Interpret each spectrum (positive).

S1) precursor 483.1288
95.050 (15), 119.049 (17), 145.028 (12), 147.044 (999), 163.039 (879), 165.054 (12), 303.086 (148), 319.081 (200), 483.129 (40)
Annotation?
Composition C25H23O10+; not identified further. RT = 318 s.
Assigned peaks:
483.129: C25H23O10+ precursor
319.081: C16H15O7+
303.086: C16H15O6+
163.039: C9H7O3+
147.044: C9H7O2+

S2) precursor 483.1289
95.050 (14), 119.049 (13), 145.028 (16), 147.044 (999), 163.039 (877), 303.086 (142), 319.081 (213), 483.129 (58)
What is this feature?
Composition C25H23O10+; not identified further. RT = 313 s.
Assigned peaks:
483.129: C25H23O10+ precursor
319.081: C16H15O7+
303.086: C16H15O6+
163.039: C9H7O3+
147.044: C9H7O2+

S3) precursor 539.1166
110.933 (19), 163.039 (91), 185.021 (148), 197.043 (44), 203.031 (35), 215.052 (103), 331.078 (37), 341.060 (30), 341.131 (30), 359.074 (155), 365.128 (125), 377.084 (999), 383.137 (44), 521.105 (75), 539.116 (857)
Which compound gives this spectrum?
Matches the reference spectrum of Isochlorogenic acid A. Formula C25H24O12, ion [M+Na]+, structure O=C(C=Cc1ccc(O)c(O)c1)OC1CC(O)(C(=O)O)CC(OC(=O)C=Cc2ccc(O)c(O)c2)C1O. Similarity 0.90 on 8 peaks. RT = 303 s.
Assigned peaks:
539.116: C25H24NaO12+ precursor
521.105: C25H22NaO11+
377.084: C16H18NaO9+
359.074: C16H16NaO8+
215.052: C7H12NaO6+
197.043: C7H10NaO5+
185.021: C9H6NaO3+
163.039: C9H7O3+ caffeoyl acylium

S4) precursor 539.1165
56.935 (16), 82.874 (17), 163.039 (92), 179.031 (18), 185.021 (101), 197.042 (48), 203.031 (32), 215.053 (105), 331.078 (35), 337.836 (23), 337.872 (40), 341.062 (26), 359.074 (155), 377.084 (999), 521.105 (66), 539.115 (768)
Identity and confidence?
Putatively Isochlorogenic acid A (C25H24O12, [M+Na]+): O=C(C=Cc1ccc(O)c(O)c1)OC1CC(O)(C(=O)O)CC(OC(=O)C=Cc2ccc(O)c(O)c2)C1O. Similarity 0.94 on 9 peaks. RT = 303 s.
Assigned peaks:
539.115: C25H24NaO12+ precursor
359.074: C16H16NaO8+
215.053: C7H12NaO6+
203.031: C9H8NaO4+
197.042: C7H10NaO5+
185.021: C9H6NaO3+
179.031: C7H8NaO4+
163.039: C9H7O3+ caffeoyl acylium

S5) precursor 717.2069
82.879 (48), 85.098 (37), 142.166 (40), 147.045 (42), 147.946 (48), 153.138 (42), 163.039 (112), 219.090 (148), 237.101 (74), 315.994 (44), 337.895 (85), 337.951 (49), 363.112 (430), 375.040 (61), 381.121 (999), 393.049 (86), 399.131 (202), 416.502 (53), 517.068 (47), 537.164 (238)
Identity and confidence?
No confident match or formula. RT = 304 s

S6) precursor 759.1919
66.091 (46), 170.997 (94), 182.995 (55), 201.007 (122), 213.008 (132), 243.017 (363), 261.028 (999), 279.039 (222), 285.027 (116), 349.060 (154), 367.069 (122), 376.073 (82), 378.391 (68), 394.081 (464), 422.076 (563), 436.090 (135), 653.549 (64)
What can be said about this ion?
No annotation. RT = 311 s

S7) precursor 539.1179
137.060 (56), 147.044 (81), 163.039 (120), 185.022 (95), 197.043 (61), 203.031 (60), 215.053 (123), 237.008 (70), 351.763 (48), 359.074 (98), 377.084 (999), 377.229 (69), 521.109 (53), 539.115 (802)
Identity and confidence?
[M+Na]+, C25H24O12, O=C(C=Cc1ccc(O)c(O)c1)OC1CC(O)(C(=O)O)CC(OC(=O)C=Cc2ccc(O)c(O)c2)C1O, Isochlorogenic acid A [level 2] Regioisomers cannot be ruled out by MS2. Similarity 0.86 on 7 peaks. RT = 315 s.
Assigned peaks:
539.115: C25H24NaO12+ precursor
377.084: C16H18NaO9+
359.074: C16H16NaO8+
215.053: C7H12NaO6+
203.031: C9H8NaO4+
197.043: C7H10NaO5+
185.022: C9H6NaO3+
163.039: C9H7O3+ caffeoyl acylium

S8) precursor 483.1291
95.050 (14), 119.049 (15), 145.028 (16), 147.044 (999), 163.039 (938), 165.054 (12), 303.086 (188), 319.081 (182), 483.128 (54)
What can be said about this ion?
Composition C25H23O10+; not identified further. RT = 317 s.
Assigned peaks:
483.128: C25H23O10+ precursor
319.081: C16H15O7+
303.086: C16H15O6+
163.039: C9H7O3+
147.044: C9H7O2+

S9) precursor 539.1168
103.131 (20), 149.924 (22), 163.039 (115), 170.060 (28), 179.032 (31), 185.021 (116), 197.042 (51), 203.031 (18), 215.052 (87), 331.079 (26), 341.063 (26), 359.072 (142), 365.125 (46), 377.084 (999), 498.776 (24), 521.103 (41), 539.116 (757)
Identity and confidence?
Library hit: Isochlorogenic acid A; C25H24O12; [M+Na]+; O=C(C=Cc1ccc(O)c(O)c1)OC1CC(O)(C(=O)O)CC(OC(=O)C=Cc2ccc(O)c(O)c2)C1O. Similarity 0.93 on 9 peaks. RT = 305 s.
Assigned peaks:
539.116: C25H24NaO12+ precursor
377.084: C16H18NaO9+
331.079: C15H16NaO7+
215.052: C7H12NaO6+
203.031: C9H8NaO4+
197.042: C7H10NaO5+
185.021: C9H6NaO3+
179.032: C7H8NaO4+
163.039: C9H7O3+ caffeoyl acylium

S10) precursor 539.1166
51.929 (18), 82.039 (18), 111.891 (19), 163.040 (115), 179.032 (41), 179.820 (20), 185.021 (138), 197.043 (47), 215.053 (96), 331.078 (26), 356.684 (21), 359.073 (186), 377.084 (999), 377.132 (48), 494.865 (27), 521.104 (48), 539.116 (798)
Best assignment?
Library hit: Isochlorogenic acid A; C25H24O12; [M+Na]+; O=C(C=Cc1ccc(O)c(O)c1)OC1CC(O)(C(=O)O)CC(OC(=O)C=Cc2ccc(O)c(O)c2)C1O. Stereochemistry is not determined. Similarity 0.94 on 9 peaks. RT = 306 s.
Assigned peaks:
539.116: C25H24NaO12+ precursor
377.084: C16H18NaO9+
359.073: C16H16NaO8+
215.053: C7H12NaO6+
197.043: C7H10NaO5+
185.021: C9H6NaO3+
179.032: C7H8NaO4+
163.040: C9H7O3+ caffeoyl acylium

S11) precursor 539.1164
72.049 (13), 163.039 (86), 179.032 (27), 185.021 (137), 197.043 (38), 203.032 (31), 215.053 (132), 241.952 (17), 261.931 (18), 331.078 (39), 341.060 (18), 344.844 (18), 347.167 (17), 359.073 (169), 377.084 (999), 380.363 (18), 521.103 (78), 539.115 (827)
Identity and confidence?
Isochlorogenic acid A, C25H24O12, [M+Na]+, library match (level 2). SMILES c1(C=CC(=O)OC2CC(O)(C(=O)O)CC(OC(=O)C=Cc3ccc(O)c(O)c3)C2O)ccc(O)c(O)c1. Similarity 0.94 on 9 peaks. RT = 301 s.
Assigned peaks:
539.115: C25H24NaO12+ precursor
377.084: C16H18NaO9+
215.053: C7H12NaO6+
203.032: C9H8NaO4+
197.043: C7H10NaO5+
185.021: C9H6NaO3+
179.032: C7H8NaO4+
163.039: C9H7O3+ caffeoyl acylium

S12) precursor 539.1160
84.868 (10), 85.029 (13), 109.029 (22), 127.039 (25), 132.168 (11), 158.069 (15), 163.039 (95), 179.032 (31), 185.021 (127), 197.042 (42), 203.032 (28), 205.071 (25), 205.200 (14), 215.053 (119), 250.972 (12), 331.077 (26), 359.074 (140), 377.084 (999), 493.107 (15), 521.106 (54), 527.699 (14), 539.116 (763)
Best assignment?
Level 2: Isochlorogenic acid A | C25H24O12 | [M+Na]+ | Oc1ccc(C=CC(=O)OC2CC(O)(C(=O)O)CC(OC(=O)C=Cc3ccc(O)c(O)c3)C2O)cc1O No standard was run, so an isomer is possible. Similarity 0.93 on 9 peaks. RT = 308 s.
Assigned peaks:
539.116: C25H24NaO12+ precursor
521.106: C25H22NaO11+
377.084: C16H18NaO9+
359.074: C16H16NaO8+
215.053: C7H12NaO6+
203.032: C9H8NaO4+
197.042: C7H10NaO5+
185.021: C9H6NaO3+
179.032: C7H8NaO4+
163.039: C9H7O3+ caffeoyl acylium

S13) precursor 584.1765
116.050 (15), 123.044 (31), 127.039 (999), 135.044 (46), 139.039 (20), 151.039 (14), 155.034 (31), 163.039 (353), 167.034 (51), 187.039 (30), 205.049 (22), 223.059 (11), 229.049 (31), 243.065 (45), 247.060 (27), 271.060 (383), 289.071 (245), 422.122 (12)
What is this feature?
Not annotated. RT = 301 s

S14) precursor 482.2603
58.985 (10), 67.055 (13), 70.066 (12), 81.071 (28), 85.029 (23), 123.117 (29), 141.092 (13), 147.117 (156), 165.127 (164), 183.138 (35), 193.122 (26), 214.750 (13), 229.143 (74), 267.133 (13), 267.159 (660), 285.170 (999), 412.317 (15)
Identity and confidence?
Likely formula C21H36O11 ([M+NH4]+, ion C21H40NO11+). RT = 304 s.
Assigned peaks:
285.170: C15H25O5+
229.143: C12H21O4+
165.127: C11H17O+
147.117: C11H15+

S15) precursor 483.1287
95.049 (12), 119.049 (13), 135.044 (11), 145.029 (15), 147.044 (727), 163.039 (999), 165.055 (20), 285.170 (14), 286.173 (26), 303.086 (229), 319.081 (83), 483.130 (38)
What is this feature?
Composition C25H23O10+; not identified further. RT = 310 s.
Assigned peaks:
483.130: C25H23O10+ precursor
319.081: C16H15O7+
303.086: C16H15O6+
163.039: C9H7O3+
147.044: C9H7O2+

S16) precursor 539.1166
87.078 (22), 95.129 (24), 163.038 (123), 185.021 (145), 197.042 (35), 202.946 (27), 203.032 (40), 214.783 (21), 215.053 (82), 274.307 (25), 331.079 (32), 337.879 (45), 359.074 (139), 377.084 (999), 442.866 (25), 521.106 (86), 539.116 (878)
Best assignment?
[M+Na]+ of Isochlorogenic acid A (C25H24O12); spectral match. O=C(C=Cc1ccc(O)c(O)c1)OC1CC(O)(C(=O)O)CC(OC(=O)C=Cc2ccc(O)c(O)c2)C1O Stereochemistry is not determined. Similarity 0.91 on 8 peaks. RT = 305 s.
Assigned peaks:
539.116: C25H24NaO12+ precursor
521.106: C25H22NaO11+
377.084: C16H18NaO9+
359.074: C16H16NaO8+
331.079: C15H16NaO7+
215.053: C7H12NaO6+
203.032: C9H8NaO4+
197.042: C7H10NaO5+
185.021: C9H6NaO3+
163.038: C9H7O3+ caffeoyl acylium

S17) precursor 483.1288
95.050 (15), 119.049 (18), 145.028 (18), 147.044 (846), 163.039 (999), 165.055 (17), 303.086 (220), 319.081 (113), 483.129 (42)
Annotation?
Composition C25H23O10+; not identified further. RT = 315 s.
Assigned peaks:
483.129: C25H23O10+ precursor
319.081: C16H15O7+
303.086: C16H15O6+
163.039: C9H7O3+
147.044: C9H7O2+

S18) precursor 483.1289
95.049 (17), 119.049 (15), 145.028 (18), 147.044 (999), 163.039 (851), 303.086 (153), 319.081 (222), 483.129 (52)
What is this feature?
Composition C25H23O10+; not identified further. RT = 314 s.
Assigned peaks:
483.129: C25H23O10+ precursor
319.081: C16H15O7+
303.086: C16H15O6+
163.039: C9H7O3+
147.044: C9H7O2+

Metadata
Organism: Prunus africana
Acquired on: Orbitrap Fusion
Setting: botanical garden, adult live plants
Material: leaf
Data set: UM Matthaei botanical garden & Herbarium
Tags: Plant peptides
